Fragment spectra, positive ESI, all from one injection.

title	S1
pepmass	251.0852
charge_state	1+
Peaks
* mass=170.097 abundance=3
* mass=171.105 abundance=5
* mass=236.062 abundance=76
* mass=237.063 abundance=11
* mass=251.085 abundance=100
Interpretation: [M+H]+ of C12H14N2O2S: Dansylamide, CN(C)c1cccc2c(S(N)(=O)=O)cccc12, or an isomer much like it. Class: Naphthalenes. Eluted at 2123 s.
Peaks: 236.062 C11H12N2O2S+• | 251.085 precursor
Ranked candidates for C12H14N2O2S [M+H]+: 0.24 Dansylamide, CN(C)c1cccc2c(S(N)(=O)=O)cccc12 | 0.76 other

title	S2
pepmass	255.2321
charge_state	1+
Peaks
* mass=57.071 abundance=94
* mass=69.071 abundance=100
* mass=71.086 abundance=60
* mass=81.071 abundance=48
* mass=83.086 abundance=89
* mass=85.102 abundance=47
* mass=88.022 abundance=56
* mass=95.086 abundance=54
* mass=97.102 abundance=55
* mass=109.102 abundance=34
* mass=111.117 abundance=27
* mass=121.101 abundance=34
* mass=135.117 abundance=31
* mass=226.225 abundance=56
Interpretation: Composition C16H31O2+; not identified further. Class: Fatty Acyls. Eluted at 2124 s.
Peaks: 57.071 C4H9+ | 69.071 C5H9+ | 71.086 C5H11+ | 81.071 C6H9+ | 83.086 C6H11+ | 85.102 C6H13+ | 95.086 C7H11+ | 97.102 C7H13+ | 109.102 C8H13+ | 111.117 C8H15+ | 121.101 C9H13+ | 135.117 C10H15+

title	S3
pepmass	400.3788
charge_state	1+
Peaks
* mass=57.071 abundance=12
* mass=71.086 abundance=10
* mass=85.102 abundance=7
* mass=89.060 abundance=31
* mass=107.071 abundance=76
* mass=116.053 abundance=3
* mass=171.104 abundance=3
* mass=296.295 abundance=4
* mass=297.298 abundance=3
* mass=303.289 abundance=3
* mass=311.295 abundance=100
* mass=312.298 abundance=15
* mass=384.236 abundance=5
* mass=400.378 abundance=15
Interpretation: Composition C24H50NO3+; not identified further. Eluted at 2126 s.
Peaks: 57.071 C4H9+ | 71.086 C5H11+ | 85.102 C6H13+ | 107.071 C4H11O3+ | 296.295 C19H38NO+ | 311.295 C20H39O2+ loss of C4H11NO | 400.378 precursor
Ranked candidates for C24H50NO3 [M]+: 0.37 2-hydroxyethyl-dimethyl-(2-octadecanoyloxyethyl)azanium, CCCCCCCCCCCCCCCCCC(=O)OCC[N+](C)(C)CCO | 0.63 other

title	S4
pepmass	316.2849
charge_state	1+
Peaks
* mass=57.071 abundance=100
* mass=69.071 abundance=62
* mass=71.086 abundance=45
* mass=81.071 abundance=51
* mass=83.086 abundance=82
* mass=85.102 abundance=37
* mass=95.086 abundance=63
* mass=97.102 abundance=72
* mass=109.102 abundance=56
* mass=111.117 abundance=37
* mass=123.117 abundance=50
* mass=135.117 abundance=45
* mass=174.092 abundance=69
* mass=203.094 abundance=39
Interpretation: Composition C18H38NO3+; not identified further. Eluted at 2128 s.
Peaks: 57.071 C4H9+ | 69.071 C5H9+ | 71.086 C5H11+ | 81.071 C6H9+ | 83.086 C6H11+ | 85.102 C6H13+ | 95.086 C7H11+ | 97.102 C7H13+ | 109.102 C8H13+ | 111.117 C8H15+ | 123.117 C9H15+ | 135.117 C10H15+

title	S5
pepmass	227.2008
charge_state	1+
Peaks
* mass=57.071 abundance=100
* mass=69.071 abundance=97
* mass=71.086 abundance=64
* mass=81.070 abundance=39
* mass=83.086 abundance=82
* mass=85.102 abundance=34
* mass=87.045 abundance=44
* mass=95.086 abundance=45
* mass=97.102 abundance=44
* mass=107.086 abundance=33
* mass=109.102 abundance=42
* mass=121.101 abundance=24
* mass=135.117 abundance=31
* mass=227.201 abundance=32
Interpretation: Likely formula C14H26O2 ([M+H]+, ion C14H27O2+). Eluted at 2133 s.
Peaks: 57.071 C4H9+ | 69.071 C5H9+ | 71.086 C5H11+ | 81.070 C6H9+ | 83.086 C6H11+ | 85.102 C6H13+ | 87.045 C4H7O2+ | 95.086 C7H11+ | 97.102 C7H13+ | 107.086 C8H11+ | 109.102 C8H13+ | 121.101 C9H13+ | 227.201 precursor

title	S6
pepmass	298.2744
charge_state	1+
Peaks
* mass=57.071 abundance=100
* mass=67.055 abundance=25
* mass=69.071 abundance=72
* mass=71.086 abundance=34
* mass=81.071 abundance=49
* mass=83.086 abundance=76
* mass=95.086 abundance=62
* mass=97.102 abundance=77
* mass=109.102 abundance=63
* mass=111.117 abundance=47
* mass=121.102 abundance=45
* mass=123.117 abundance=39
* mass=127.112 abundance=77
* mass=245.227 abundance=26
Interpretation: Composition C18H36NO2+; not identified further. Eluted at 2134 s.
Peaks: 57.071 C4H9+ | 67.055 C5H7+ | 69.071 C5H9+ | 71.086 C5H11+ | 81.071 C6H9+ | 83.086 C6H11+ | 95.086 C7H11+ | 97.102 C7H13+ | 109.102 C8H13+ | 111.117 C8H15+ | 121.102 C9H13+ | 123.117 C9H15+ | 127.112 C8H15O+ | 245.227 C18H29+ loss of 2 H2O + NH3

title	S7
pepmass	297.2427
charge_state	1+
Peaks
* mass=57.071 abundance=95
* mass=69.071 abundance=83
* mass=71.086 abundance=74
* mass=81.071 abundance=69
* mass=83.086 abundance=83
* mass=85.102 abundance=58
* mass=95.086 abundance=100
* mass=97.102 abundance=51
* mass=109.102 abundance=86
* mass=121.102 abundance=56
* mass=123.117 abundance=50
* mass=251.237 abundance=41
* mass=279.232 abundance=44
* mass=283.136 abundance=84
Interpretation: Composition C18H33O3+; not identified further. Eluted at 2135 s.
Peaks: 57.071 C4H9+ | 69.071 C5H9+ | 71.086 C5H11+ | 81.071 C6H9+ | 83.086 C6H11+ | 85.102 C6H13+ | 95.086 C7H11+ | 97.102 C7H13+ | 109.102 C8H13+ | 121.102 C9H13+ | 123.117 C9H15+ | 251.237 C17H31O+ loss of CH2O2 | 279.232 C18H31O2+ loss of H2O

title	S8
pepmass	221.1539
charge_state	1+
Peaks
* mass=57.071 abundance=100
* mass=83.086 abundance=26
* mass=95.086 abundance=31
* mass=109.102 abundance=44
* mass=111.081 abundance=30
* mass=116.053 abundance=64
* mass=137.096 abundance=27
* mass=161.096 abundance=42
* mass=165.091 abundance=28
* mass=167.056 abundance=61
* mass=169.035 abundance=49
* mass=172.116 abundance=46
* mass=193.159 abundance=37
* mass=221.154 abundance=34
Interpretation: Composition C14H21O2+; not identified further. Eluted at 2136 s.
Peaks: 57.071 C4H9+ | 83.086 C6H11+ | 95.086 C7H11+ | 109.102 C8H13+ | 111.081 C7H11O+ | 137.096 C9H13O+ loss of C5H8O | 161.096 C11H13O+ loss of C3H8O | 165.091 C10H13O2+ loss of C4H8 | 193.159 C13H21O+ loss of CO | 221.154 precursor
Ranked candidates for C14H20O2 [M+H]+: 0.20 3,5-Di-tert-butyl-o-benzoquinone, CC(C)(C)C1=CC(=O)C(=O)C(C(C)(C)C)=C1 | 0.04 2,5-dimethyl-5-(3-methyl-2H-pyran-6-yl)hex-2-enal, CC(C=O)=CCC(C)(C)C1=CC=C(C)CO1 | 0.76 other

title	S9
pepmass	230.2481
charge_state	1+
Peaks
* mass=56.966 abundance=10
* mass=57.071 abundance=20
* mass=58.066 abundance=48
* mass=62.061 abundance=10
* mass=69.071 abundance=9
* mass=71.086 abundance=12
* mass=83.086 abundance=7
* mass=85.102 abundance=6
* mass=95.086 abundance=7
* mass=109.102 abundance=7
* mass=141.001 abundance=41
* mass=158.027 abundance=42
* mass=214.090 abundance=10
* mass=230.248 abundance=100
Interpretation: Composition C14H32NO+; not identified further. Eluted at 2139 s.
Peaks: 57.071 C4H9+ | 69.071 C5H9+ | 71.086 C5H11+ | 83.086 C6H11+ | 85.102 C6H13+ | 95.086 C7H11+ | 109.102 C8H13+ | 230.248 precursor

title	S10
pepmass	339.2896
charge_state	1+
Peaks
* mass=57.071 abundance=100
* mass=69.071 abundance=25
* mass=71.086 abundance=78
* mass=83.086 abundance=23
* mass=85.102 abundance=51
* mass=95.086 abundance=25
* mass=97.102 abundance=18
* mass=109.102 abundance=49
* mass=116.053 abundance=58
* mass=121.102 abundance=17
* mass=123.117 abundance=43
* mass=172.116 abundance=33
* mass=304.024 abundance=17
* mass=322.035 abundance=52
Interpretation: Composition C21H39O3+; not identified further. Eluted at 2139 s.
Peaks: 57.071 C4H9+ | 69.071 C5H9+ | 71.086 C5H11+ | 83.086 C6H11+ | 85.102 C6H13+ | 95.086 C7H11+ | 97.102 C7H13+ | 109.102 C8H13+ | 121.102 C9H13+ | 123.117 C9H15+

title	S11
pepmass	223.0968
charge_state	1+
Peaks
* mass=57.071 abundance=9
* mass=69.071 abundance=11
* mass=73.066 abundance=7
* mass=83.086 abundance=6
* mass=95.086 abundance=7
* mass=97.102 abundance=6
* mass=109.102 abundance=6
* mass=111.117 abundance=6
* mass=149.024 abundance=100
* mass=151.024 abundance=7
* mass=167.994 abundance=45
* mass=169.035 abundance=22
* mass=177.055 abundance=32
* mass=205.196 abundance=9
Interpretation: Likely formula C12H14O4 ([M+H]+, ion C12H15O4+). Class: Benzene and substituted derivatives. Eluted at 2140 s.
Peaks: 57.071 C4H9+ | 69.071 C5H9+ | 73.066 C4H9O+ | 83.086 C6H11+ | 95.086 C7H11+ | 109.102 C8H13+ | 149.024 C8H5O3+ loss of C4H10O | 177.055 C10H9O3+ loss of C2H6O
Ranked candidates for C12H14O4 [M+H]+: 0.21 Diethyl phthalate, CCOC(=O)c1ccccc1C(=O)OCC | 0.79 other

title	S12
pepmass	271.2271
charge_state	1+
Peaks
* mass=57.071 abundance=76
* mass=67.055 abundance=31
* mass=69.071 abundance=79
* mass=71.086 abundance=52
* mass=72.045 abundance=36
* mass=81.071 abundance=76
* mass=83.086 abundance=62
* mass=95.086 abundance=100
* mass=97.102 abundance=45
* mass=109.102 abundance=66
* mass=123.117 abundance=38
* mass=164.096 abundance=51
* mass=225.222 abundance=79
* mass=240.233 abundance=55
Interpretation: Likely formula C16H30O3 ([M+H]+, ion C16H31O3+). Class: Fatty Acyls. Eluted at 2142 s.
Peaks: 57.071 C4H9+ | 67.055 C5H7+ | 69.071 C5H9+ | 71.086 C5H11+ | 81.071 C6H9+ | 83.086 C6H11+ | 95.086 C7H11+ | 97.102 C7H13+ | 109.102 C8H13+ | 123.117 C9H15+ | 225.222 C15H29O+ loss of CH2O2
Ranked candidates for C16H30O3 [M+H]+: 0.21 5-Oxohexadecanoic acid, CCCCCCCCCCCC(=O)CCCC(=O)O | 0.79 other

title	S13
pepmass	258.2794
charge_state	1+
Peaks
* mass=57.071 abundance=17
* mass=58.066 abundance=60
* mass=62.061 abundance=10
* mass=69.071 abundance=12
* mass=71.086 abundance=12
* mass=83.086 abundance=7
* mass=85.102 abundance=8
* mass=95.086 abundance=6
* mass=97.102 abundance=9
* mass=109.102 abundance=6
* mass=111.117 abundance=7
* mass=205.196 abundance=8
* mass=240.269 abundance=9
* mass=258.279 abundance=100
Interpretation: Composition C16H36NO+; not identified further. Eluted at 2144 s.
Peaks: 57.071 C4H9+ | 58.066 C3H8N+ | 62.061 C2H8NO+ | 69.071 C5H9+ | 71.086 C5H11+ | 83.086 C6H11+ | 85.102 C6H13+ | 95.086 C7H11+ | 97.102 C7H13+ | 109.102 C8H13+ | 111.117 C8H15+ | 240.269 C16H34N+ loss of H2O | 258.279 precursor

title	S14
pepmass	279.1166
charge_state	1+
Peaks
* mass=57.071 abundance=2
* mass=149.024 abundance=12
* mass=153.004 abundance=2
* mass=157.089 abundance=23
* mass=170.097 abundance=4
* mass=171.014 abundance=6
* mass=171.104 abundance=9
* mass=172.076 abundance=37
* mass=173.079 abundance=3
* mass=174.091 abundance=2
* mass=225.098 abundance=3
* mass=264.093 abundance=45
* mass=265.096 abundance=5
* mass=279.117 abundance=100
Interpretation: Likely formula C14H18N2O2S ([M+H]+, ion C14H19N2O2S+). Class: Naphthalenes. Eluted at 2147 s.
Peaks: 57.071 C4H9+ | 157.089 C11H11N+• | 172.076 C11H10NO+ | 264.093 C13H16N2O2S+• | 279.117 precursor
Ranked candidates for C14H18N2O2S [M+H]+: 0.21 5-(dimethylamino)-N,N-dimethylnaphthalene-1-sulfonamide, CN(C)c1cccc2c(S(=O)(=O)N(C)C)cccc12 | 0.17 5-(dimethylamino)-N-ethylnaphthalene-1-sulfonamide, CCNS(=O)(=O)c1cccc2c(N(C)C)cccc12 | 0.62 other

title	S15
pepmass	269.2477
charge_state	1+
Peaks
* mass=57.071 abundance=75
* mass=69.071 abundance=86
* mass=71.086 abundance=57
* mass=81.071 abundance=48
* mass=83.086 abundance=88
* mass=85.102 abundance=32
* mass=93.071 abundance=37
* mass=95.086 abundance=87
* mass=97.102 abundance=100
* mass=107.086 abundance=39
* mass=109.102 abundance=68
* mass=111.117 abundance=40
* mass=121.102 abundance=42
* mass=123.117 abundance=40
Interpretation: Composition C17H33O2+; not identified further. Eluted at 2149 s.
Peaks: 57.071 C4H9+ | 69.071 C5H9+ | 71.086 C5H11+ | 81.071 C6H9+ | 83.086 C6H11+ | 85.102 C6H13+ | 93.071 C7H9+ | 95.086 C7H11+ | 97.102 C7H13+ | 107.086 C8H11+ | 109.102 C8H13+ | 111.117 C8H15+ | 121.102 C9H13+ | 123.117 C9H15+

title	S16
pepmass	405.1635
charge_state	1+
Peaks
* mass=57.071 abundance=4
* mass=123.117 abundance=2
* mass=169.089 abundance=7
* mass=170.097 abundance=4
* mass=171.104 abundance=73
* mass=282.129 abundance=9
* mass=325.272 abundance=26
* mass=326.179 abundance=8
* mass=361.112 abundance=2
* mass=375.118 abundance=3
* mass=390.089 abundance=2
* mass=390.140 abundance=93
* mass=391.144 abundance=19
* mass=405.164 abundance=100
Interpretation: Likely formula C24H24N2O2S ([M+H]+, ion C24H25N2O2S+). Class: Naphthalenes. Eluted at 2150 s.
Peaks: 57.071 C4H9+ | 282.129 C21H16N+ | 390.140 C23H22N2O2S+• | 405.164 precursor
Ranked candidates for C24H24N2O2S [M+H]+: 0.46 CN(C)c1cccc2c(S(=O)(=O)c3cccc4c(N(C)C)cccc34)cccc12 | 0.05 Cc1ccc(C)n1-c1ccc(S(=O)(=O)c2ccc(-n3c(C)ccc3C)cc2)cc1 | 0.03 CN(C)c1cccc2cc(S(=O)(=O)c3cccc4c(N(C)C)cccc34)ccc12 | 0.46 other

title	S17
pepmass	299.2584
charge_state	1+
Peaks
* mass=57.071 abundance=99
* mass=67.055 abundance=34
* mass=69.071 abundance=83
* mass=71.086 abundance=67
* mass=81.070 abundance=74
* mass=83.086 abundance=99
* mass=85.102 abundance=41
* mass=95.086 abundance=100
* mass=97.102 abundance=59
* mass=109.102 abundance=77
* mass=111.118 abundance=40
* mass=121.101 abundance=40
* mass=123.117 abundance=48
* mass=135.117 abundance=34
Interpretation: Composition C18H35O3+; not identified further. Eluted at 2150 s.
Peaks: 57.071 C4H9+ | 67.055 C5H7+ | 69.071 C5H9+ | 71.086 C5H11+ | 81.070 C6H9+ | 83.086 C6H11+ | 85.102 C6H13+ | 95.086 C7H11+ | 97.102 C7H13+ | 109.102 C8H13+ | 111.118 C8H15+ | 121.101 C9H13+ | 123.117 C9H15+ | 135.117 C10H15+

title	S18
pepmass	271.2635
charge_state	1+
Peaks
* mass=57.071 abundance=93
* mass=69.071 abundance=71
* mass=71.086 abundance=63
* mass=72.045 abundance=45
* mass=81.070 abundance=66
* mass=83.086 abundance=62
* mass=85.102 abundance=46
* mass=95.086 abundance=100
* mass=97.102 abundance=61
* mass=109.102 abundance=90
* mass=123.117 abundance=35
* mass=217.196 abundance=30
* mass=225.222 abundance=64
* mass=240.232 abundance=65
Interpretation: Likely formula C17H34O2 ([M+H]+, ion C17H35O2+). Class: Fatty Acyls. Eluted at 2150 s.
Peaks: 57.071 C4H9+ | 69.071 C5H9+ | 71.086 C5H11+ | 81.070 C6H9+ | 83.086 C6H11+ | 85.102 C6H13+ | 95.086 C7H11+ | 97.102 C7H13+ | 109.102 C8H13+ | 123.117 C9H15+ | 225.222 C15H29O+ loss of C2H6O

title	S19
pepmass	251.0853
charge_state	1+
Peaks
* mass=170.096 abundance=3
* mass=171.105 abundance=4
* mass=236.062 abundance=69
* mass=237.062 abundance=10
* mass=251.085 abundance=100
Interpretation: [M+H]+ of C12H14N2O2S: Dansylamide, CN(C)c1cccc2c(S(N)(=O)=O)cccc12, or an isomer much like it. Class: Naphthalenes. Eluted at 2156 s.
Peaks: 236.062 C11H12N2O2S+• | 251.085 precursor
Ranked candidates for C12H14N2O2S [M+H]+: 0.48 Dansylamide, CN(C)c1cccc2c(S(N)(=O)=O)cccc12 | 0.52 other

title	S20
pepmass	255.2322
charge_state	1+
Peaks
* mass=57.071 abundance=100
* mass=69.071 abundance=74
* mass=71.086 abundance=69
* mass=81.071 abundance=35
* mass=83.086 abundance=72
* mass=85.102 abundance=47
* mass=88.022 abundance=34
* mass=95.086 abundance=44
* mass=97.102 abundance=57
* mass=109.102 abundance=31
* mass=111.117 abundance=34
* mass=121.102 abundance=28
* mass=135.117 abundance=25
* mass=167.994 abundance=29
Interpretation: Composition C16H31O2+; not identified further. Class: Fatty Acyls. Eluted at 2156 s.
Peaks: 57.071 C4H9+ | 69.071 C5H9+ | 71.086 C5H11+ | 81.071 C6H9+ | 83.086 C6H11+ | 85.102 C6H13+ | 95.086 C7H11+ | 97.102 C7H13+ | 109.102 C8H13+ | 111.117 C8H15+ | 121.102 C9H13+ | 135.117 C10H15+

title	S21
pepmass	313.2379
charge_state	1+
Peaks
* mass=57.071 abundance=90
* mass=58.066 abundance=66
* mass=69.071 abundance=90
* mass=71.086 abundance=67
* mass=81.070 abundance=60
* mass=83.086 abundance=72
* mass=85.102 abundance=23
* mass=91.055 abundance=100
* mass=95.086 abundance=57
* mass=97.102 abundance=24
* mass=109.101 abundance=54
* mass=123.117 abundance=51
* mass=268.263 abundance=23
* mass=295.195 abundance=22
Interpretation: Composition C18H33O4+; not identified further. Eluted at 2158 s.
Peaks: 57.071 C4H9+ | 69.071 C5H9+ | 71.086 C5H11+ | 81.070 C6H9+ | 83.086 C6H11+ | 85.102 C6H13+ | 91.055 C7H7+ | 95.086 C7H11+ | 97.102 C7H13+ | 109.101 C8H13+ | 123.117 C9H15+

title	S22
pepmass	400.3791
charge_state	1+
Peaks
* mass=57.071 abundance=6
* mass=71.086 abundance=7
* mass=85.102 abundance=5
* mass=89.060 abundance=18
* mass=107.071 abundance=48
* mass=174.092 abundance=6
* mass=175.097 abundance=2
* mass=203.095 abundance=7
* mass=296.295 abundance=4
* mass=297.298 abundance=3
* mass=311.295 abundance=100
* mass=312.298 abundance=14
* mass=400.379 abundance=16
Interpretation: Composition C24H50NO3+; not identified further. Eluted at 2159 s.
Peaks: 57.071 C4H9+ | 71.086 C5H11+ | 85.102 C6H13+ | 107.071 C4H11O3+ | 311.295 C20H39O2+ loss of C4H11NO | 400.379 precursor
Ranked candidates for C24H50NO3 [M]+: 0.37 2-hydroxyethyl-dimethyl-(2-octadecanoyloxyethyl)azanium, CCCCCCCCCCCCCCCCCC(=O)OCC[N+](C)(C)CCO | 0.63 other

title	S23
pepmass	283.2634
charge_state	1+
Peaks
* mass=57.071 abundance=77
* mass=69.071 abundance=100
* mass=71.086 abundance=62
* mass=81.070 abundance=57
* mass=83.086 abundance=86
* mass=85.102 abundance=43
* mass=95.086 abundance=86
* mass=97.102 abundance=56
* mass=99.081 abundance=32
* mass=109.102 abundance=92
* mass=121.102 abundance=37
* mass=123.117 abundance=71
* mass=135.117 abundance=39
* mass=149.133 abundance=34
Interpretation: Likely formula C18H34O2 ([M+H]+, ion C18H35O2+). Eluted at 2165 s.
Peaks: 57.071 C4H9+ | 69.071 C5H9+ | 71.086 C5H11+ | 81.070 C6H9+ | 83.086 C6H11+ | 85.102 C6H13+ | 95.086 C7H11+ | 97.102 C7H13+ | 99.081 C6H11O+ | 109.102 C8H13+ | 121.102 C9H13+ | 123.117 C9H15+ | 135.117 C10H15+ | 149.133 C11H17+

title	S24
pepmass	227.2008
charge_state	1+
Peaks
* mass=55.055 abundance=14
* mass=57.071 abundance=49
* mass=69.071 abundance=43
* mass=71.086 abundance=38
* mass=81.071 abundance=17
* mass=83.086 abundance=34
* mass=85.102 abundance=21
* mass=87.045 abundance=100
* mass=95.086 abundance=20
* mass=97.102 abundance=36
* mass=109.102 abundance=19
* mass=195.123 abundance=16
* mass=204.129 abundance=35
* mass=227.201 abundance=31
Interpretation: Composition C14H27O2+; not identified further. Eluted at 2165 s.
Peaks: 55.055 C4H7+ | 57.071 C4H9+ | 69.071 C5H9+ | 71.086 C5H11+ | 81.071 C6H9+ | 83.086 C6H11+ | 85.102 C6H13+ | 87.045 C4H7O2+ | 95.086 C7H11+ | 97.102 C7H13+ | 109.102 C8H13+ | 227.201 precursor

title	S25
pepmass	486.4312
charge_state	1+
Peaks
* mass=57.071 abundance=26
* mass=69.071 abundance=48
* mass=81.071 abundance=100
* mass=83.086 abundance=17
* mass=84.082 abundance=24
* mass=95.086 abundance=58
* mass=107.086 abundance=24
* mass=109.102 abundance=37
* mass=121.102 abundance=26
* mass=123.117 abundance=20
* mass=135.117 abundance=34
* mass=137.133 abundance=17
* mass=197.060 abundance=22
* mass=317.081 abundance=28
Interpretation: Composition C32H56NO2+; not identified further. Class: Prenol lipids. Eluted at 2167 s.
Peaks: 57.071 C4H9+ | 69.071 C5H9+ | 81.071 C6H9+ | 83.086 C6H11+ | 95.086 C7H11+ | 107.086 C8H11+ | 109.102 C8H13+ | 121.102 C9H13+ | 123.117 C9H15+ | 135.117 C10H15+ | 137.133 C10H17+

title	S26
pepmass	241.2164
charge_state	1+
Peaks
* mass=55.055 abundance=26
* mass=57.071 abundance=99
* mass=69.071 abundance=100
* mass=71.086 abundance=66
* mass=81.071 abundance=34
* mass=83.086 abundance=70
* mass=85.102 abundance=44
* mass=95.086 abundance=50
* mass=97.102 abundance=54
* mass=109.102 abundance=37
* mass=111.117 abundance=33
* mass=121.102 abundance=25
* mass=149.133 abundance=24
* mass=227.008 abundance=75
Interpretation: Composition C15H29O2+; not identified further. Eluted at 2168 s.
Peaks: 55.055 C4H7+ | 57.071 C4H9+ | 69.071 C5H9+ | 71.086 C5H11+ | 81.071 C6H9+ | 83.086 C6H11+ | 85.102 C6H13+ | 95.086 C7H11+ | 97.102 C7H13+ | 109.102 C8H13+ | 111.117 C8H15+ | 121.102 C9H13+

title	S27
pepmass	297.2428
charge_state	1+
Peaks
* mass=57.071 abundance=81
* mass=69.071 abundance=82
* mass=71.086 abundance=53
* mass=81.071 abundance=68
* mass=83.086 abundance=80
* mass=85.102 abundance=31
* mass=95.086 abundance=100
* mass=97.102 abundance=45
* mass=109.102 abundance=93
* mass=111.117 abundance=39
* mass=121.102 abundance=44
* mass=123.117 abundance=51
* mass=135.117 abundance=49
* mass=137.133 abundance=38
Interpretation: Composition C18H33O3+; not identified further. Class: Fatty Acyls. Eluted at 2169 s.
Peaks: 57.071 C4H9+ | 69.071 C5H9+ | 71.086 C5H11+ | 81.071 C6H9+ | 83.086 C6H11+ | 85.102 C6H13+ | 95.086 C7H11+ | 97.102 C7H13+ | 109.102 C8H13+ | 111.117 C8H15+ | 121.102 C9H13+ | 123.117 C9H15+ | 135.117 C10H15+ | 137.133 C10H17+

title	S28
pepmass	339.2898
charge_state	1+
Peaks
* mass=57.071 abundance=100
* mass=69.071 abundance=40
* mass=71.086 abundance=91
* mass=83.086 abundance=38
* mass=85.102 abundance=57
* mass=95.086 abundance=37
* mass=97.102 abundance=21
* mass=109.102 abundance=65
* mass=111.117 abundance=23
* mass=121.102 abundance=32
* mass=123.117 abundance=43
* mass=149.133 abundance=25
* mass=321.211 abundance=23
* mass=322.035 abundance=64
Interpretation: Composition C21H39O3+; not identified further. Eluted at 2171 s.
Peaks: 57.071 C4H9+ | 69.071 C5H9+ | 71.086 C5H11+ | 83.086 C6H11+ | 85.102 C6H13+ | 95.086 C7H11+ | 97.102 C7H13+ | 109.102 C8H13+ | 111.117 C8H15+ | 121.102 C9H13+ | 123.117 C9H15+ | 149.133 C11H17+

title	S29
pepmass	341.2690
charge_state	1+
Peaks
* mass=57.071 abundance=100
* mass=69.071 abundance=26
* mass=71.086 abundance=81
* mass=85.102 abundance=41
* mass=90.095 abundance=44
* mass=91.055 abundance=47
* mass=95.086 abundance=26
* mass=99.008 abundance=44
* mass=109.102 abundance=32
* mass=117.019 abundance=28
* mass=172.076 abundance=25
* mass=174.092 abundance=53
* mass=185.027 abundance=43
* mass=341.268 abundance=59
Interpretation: Likely formula C20H36O4 ([M+H]+, ion C20H37O4+). Eluted at 2173 s.
Peaks: 57.071 C4H9+ | 69.071 C5H9+ | 71.086 C5H11+ | 85.102 C6H13+ | 91.055 C7H7+ | 95.086 C7H11+ | 99.008 C4H3O3+ | 109.102 C8H13+ | 117.019 C4H5O4+ | 341.268 precursor

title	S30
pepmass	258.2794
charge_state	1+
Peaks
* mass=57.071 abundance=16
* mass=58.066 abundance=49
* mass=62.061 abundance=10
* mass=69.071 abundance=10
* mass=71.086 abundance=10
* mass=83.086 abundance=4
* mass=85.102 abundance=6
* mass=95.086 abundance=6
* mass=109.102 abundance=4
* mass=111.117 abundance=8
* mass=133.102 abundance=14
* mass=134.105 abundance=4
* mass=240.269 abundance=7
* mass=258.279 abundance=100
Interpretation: Likely formula C16H35NO ([M+H]+, ion C16H36NO+). Eluted at 2176 s.
Peaks: 57.071 C4H9+ | 58.066 C3H8N+ | 62.061 C2H8NO+ | 69.071 C5H9+ | 71.086 C5H11+ | 83.086 C6H11+ | 85.102 C6H13+ | 95.086 C7H11+ | 109.102 C8H13+ | 111.117 C8H15+ | 240.269 C16H34N+ loss of H2O | 258.279 precursor

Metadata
Source given for the study: environmental samples
Method: amino acid targeted analysis
Material: fracking fluid
Study: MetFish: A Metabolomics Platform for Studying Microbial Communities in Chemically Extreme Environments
